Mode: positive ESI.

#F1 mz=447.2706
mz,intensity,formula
83.048,1,
173.095,1,
235.129,100,C12H20NaO3+
241.123,2,
369.167,2,
387.176,2,
415.169,2,
415.209,1,
429.183,1,
429.226,2,
-> Ion formula C24H40NaO6+; adduct and structure open. Retention 7.5 min.

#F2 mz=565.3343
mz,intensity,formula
253.104,2,C11H18NaO5+
303.192,1,C17H28NaO3+
335.218,30,C18H32NaO4+
336.221,6,
447.236,1,
475.301,14,
476.305,4,
533.306,3,C28H46NaO8+ (loss of CH4O)
534.311,1,
565.333,100,precursor
-> Ion C29H50NaO9+, likely [M+Na]+ of C29H50O9; structure open. Retention 9.9 min.

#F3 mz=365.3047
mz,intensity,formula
95.085,2,
109.101,2,
141.090,2,
153.090,100,C9H13O2+
169.158,5,C11H21O+ (loss of C12H20O2)
197.153,14,C12H21O2+ (loss of C11H20O)
291.231,5,C19H31O2+ (loss of C4H10O)
309.241,41,C19H33O3+ (loss of C4H8)
347.294,3,
365.305,8,precursor
-> Ion formula C23H41O3+; adduct and structure open. Retention 10.6 min.

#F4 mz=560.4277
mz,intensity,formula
320.218,21,C17H31NNaO3+
321.221,2,
334.234,18,C18H33NNaO3+
335.237,1,
560.426,100,precursor
-> Ion C32H59NNaO5+, likely [M+Na]+ of C32H59NO5; structure open. Likely class: Carboxylic acids and derivatives. Retention 12.3 min.
Chance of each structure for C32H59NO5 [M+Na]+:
- 0.25 2-[8-[(Z)-tetradec-9-enoyl]oxyhexadecanoylamino]acetic acid, CCCCC=CCCCCCCCC(=O)OC(CCCCCCCC)CCCCCCC(=O)NCC(=O)O
- 0.05 CC(C)CCCCCCC=CCCC(=O)OC(CCCCCCCCCCC(C)C)CC(=O)NCC(=O)O (in silico)
- 0.70 not listed

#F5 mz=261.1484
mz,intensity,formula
57.070,9,C4H9+
161.095,10,C11H13O+ (loss of C5H8O2)
177.090,12,C11H13O2+ (loss of C5H8O)
201.127,7,C14H17O+ (loss of C2H4O2)
203.106,6,C13H15O2+ (loss of C3H6O)
218.129,11,C14H18O2+•
219.137,10,C14H19O2+ (loss of C2H2O)
233.152,11,C15H21O2+ (loss of CO)
243.137,5,C16H19O2+ (loss of H2O)
261.151,100,
-> Ion formula C16H21O3+; adduct and structure open. Retention 9.7 min.

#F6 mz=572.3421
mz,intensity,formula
212.128,20,C11H18NO3+
230.138,100,C11H20NO4+
244.153,17,C12H22NO4+
376.248,17,C22H34NO4+ (loss of C7H16O6)
394.257,69,C22H36NO5+ (loss of C7H14O5)
412.267,28,C22H38NO6+ (loss of C7H12O4)
518.307,22,C29H44NO7+ (loss of 3 H2O)
536.320,55,C29H46NO8+ (loss of 2 H2O)
554.331,57,C29H48NO9+ (loss of H2O)
572.336,26,precursor
-> Ion formula probably C29H50NO10+. Retention 4.3 min.

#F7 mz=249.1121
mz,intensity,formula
57.069,4,C4H9+ (loss of C10H8O4)
95.085,2,C7H11+ (loss of C7H6O4)
123.044,3,C7H7O2+ (loss of C7H10O2)
137.096,4,C9H13O+ (loss of C5H4O3)
151.111,3,C10H15O+ (loss of C4H2O3)
165.054,12,C9H9O3+ (loss of C5H8O)
165.127,3,C11H17O+ (loss of C3O3)
193.122,5,C12H17O2+ (loss of C2O2)
231.209,3,
249.110,100,precursor
-> Ion formula C14H17O4+; adduct and structure open. Retention 10.4 min.

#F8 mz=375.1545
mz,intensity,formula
268.096,29,C16H14NO3+ (loss of C3H9NO3)
269.092,54,C15H13N2O3+ (loss of C4H10O3)
283.105,36,C13H17NO6+•
287.138,43,C16H19N2O3+ (loss of C3H4O3)
301.117,100,C16H17N2O4+ (loss of C3H6O2)
311.100,42,C17H15N2O4+ (loss of C2H8O2)
315.132,75,C17H19N2O4+ (loss of C2H4O2)
343.125,43,
347.158,48,C18H23N2O5+ (loss of CO)
357.171,31,
-> Ion C19H23N2O6+, likely [M+H]+ of C19H22N2O6; structure open. Retention 5.5 min.

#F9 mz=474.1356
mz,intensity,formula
153.045,28,
177.045,13,
243.092,19,
245.108,15,
286.134,14,C16H17FN3O+ (loss of C4H2ClFN6)
346.198,14,
370.162,10,C20H18N8+•
420.148,51,C20H16F2N9+ (loss of H3ClO)
439.093,18,
456.122,100,C20H17ClF2N9+ (loss of H2O)
-> Level 4: C20H18ClF2N9O | [M+H]+. Retention 5.7 min.

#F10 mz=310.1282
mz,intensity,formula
138.091,39,C8H12NO+ (loss of C7H8O5)
232.096,14,C13H14NO3+ (loss of C2H6O3)
246.112,25,C14H16NO3+ (loss of CH2O2 + H2O)
250.107,11,C13H16NO4+ (loss of C2H4O2)
264.122,26,C14H18NO4+ (loss of CH2O2)
278.101,13,C14H16NO5+ (loss of CH4O)
292.081,15,
292.117,63,C15H18NO5+ (loss of H2O)
292.153,14,
310.128,100,precursor
-> Ion formula C15H20NO6+; adduct and structure open. Retention 3.6 min.

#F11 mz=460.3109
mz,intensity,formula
89.059,72,C4H9O2+
107.070,6,C4H11O3+
133.085,100,C6H13O3+
177.112,28,C8H17O4+
328.209,6,C17H30NO5+ (loss of C3H16O5)
414.161,6,
415.250,10,C18H39O10+ (loss of C2H7N)
442.151,10,
442.200,14,
443.179,10,
-> Ion C20H46NO10+, likely [M+NH4]+ of C20H42O10; structure open. Likely class: Organooxygen compounds. Retention 3.5 min.
Chance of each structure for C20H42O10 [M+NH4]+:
- 0.48 OCCOCCOCCOCCOCCCCOCCOCCOCCOCCO
- 0.08 PEG-10EO, CCOCCOCCOCCOCCOCCOCCOCCOCCOCCO
- 0.44 not listed

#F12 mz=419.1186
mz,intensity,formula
57.069,4,
95.085,5,C7H11+
123.080,15,C8H11O+
141.090,49,C8H13O2+
142.094,2,
155.143,2,
197.153,18,
222.972,100,C5H3O10+ (loss of C12H20O2)
223.975,3,
345.045,3,
-> Formula only (level 4): ion C17H23O12+; adduct uncertain. Retention 10.0 min.

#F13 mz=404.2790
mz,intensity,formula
136.111,12,C9H14N+
154.122,3,C9H16NO+
287.237,2,C20H31O+ (loss of C4H7NO3)
304.226,4,C19H30NO2+ (loss of C5H8O2)
344.154,1,
360.181,1,
372.182,1,
386.203,2,
386.267,16,C24H36NO3+ (loss of H2O)
404.278,100,precursor
-> Ion formula C24H38NO4+; adduct and structure open. Retention 6.7 min.

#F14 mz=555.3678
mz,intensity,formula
161.096,22,C11H13O+
203.106,21,C13H15O2+
219.174,24,C15H23O+
225.148,7,C13H21O3+
233.153,100,C15H21O2+
263.163,13,C16H23O3+
291.195,19,C18H27O3+
331.226,10,C21H31O3+
387.215,14,C23H31O5+ (loss of C11H20O)
401.232,6,C24H33O5+ (loss of C10H18O)
-> Ion formula C34H51O6+; adduct and structure open. Retention 10.8 min.

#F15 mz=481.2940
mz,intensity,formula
351.194,17,C23H27O3+ (loss of C7H14O2)
352.197,3,
365.208,1,C24H29O3+ (loss of C6H12O2)
393.204,10,C25H29O4+ (loss of C5H12O)
394.208,2,
397.236,1,C25H33O4+ (loss of C5H8O)
425.230,15,C26H33O5+ (loss of C4H8)
426.234,3,
453.298,2,C29H41O4+ (loss of CO)
481.293,100,precursor
-> Ion formula C30H41O5+; adduct and structure open. Retention 9.9 min.

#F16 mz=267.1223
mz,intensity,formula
71.049,6,C4H7O+ (loss of C10H12O4)
83.049,14,C5H7O+ (loss of C9H12O4)
101.059,11,C5H9O2+ (loss of C9H10O3)
107.048,83,C7H7O+ (loss of C7H12O4)
121.064,3,
149.059,5,C9H9O2+ (loss of C5H10O3)
159.080,9,C11H11O+ (loss of C3H8O4)
161.080,9,C7H13O4+ (loss of C7H6O)
207.136,1,
267.120,100,precursor
-> Ion formula C14H19O5+; adduct and structure open. Retention 8.2 min.

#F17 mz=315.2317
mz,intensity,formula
57.070,1,
109.064,1,
154.108,1,
161.096,1,
170.085,2,
203.106,11,C13H15O2+ (loss of C8H16)
259.168,59,C17H23O2+ (loss of C4H8)
315.230,100,precursor
-> Ion C21H31O2+, likely [M+H]+ of C21H30O2; structure open. Retention 10.3 min.

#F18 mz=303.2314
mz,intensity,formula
57.069,4,C4H9+
69.069,6,C5H9+
97.064,10,C6H9O+
147.080,4,C10H11O+ (loss of C10H20O)
163.111,17,C11H15O+ (loss of C9H16O)
179.106,11,C11H15O2+ (loss of C9H16)
203.142,11,C14H19O+ (loss of C6H12O)
219.173,19,C15H23O+ (loss of C5H8O)
235.168,39,C15H23O2+ (loss of C5H8)
303.230,100,precursor
-> Ion formula C20H31O2+; adduct and structure open. Retention 10.1 min.

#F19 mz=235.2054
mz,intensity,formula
57.069,3,C4H9+ (loss of C12H18O)
85.101,6,C6H13+ (loss of C10H14O)
95.085,2,C7H11+ (loss of C9H16O)
113.096,8,C7H13O+ (loss of C9H14)
123.116,1,C9H15+ (loss of C7H12O)
137.096,22,C9H13O+ (loss of C7H14)
151.038,2,
151.111,2,C10H15O+ (loss of C6H12)
179.106,5,
235.204,100,precursor
-> Ion formula C16H27O+; adduct and structure open. Retention 10.5 min.

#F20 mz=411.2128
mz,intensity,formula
127.072,2,
135.080,6,C9H11O+
139.072,5,
165.088,3,C6H9N6+
183.098,14,C6H11N6O+
267.137,2,
277.139,10,C12H17N6O2+ (loss of C9H10O)
278.141,1,
393.202,4,C21H25N6O2+ (loss of H2O)
411.212,100,precursor
-> Ion C21H27N6O3+, likely [M+H]+ of C21H26N6O3; structure open. Likely class: Benzene and substituted derivatives. Retention 5.3 min.
Chance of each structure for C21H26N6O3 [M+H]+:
- 0.21 CC(C)(c1ccc(O)cc1)c1ccc(OCC(O)CNc2nc(N)nc(N)n2)cc1 (in silico)
- 0.79 not listed

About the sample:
Source given for the study: environmental samples
MS platform: LTQ Orbitrap Elite
Sample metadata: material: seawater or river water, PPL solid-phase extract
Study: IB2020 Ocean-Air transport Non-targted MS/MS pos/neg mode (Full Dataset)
